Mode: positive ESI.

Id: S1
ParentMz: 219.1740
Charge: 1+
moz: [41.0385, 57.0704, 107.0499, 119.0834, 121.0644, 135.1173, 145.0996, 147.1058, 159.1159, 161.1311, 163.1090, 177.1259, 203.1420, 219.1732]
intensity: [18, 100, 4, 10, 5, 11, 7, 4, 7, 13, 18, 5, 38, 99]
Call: Composition C15H23O+; not identified further.
Ranked candidates for C15H22O [M+H]+: C=C1C=C(C(C)(C)C)C(=O)C(C(C)(C)C)=C1 (0.17); 3,5-Di-tert-butylbenzaldehyde, CC(C)(C)c1cc(C=O)cc(C(C)(C)C)c1 (0.05); not listed (0.78)
Annotated peaks: 41.0385 C3H5+; 57.0704 C4H9+; 107.0499 C7H7O+; 121.0644 C8H9O+ (C7H14 lost); 135.1173 C10H15+ (C5H8O lost); 159.1159 C12H15+ (C3H8O lost); 161.1311 C12H17+ (C3H6O lost); 177.1259 C12H17O+ (C3H6 lost); 203.1420 C14H19O+ (CH4 lost); 219.1732 precursor

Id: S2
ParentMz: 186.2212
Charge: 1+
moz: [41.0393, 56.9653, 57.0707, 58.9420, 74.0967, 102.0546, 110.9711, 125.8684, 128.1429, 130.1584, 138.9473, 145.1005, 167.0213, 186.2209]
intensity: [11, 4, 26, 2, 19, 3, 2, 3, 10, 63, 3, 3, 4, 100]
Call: Composition C12H28N+; not identified further. Likely class: Organonitrogen compounds.
Annotated peaks: 41.0393 C3H5+; 57.0707 C4H9+; 74.0967 C4H12N+; 128.1429 C8H18N+ (C4H10 lost); 130.1584 C8H20N+ (C4H8 lost); 186.2209 precursor

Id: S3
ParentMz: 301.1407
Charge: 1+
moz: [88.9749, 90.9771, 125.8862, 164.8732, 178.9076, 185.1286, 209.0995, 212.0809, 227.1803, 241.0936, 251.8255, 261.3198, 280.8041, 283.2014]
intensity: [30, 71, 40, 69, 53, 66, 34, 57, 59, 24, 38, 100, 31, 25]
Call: No annotation.

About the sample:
Sample origin: Homo sapiens
Instrument: 6545 Q-TOF LC/MS
Study: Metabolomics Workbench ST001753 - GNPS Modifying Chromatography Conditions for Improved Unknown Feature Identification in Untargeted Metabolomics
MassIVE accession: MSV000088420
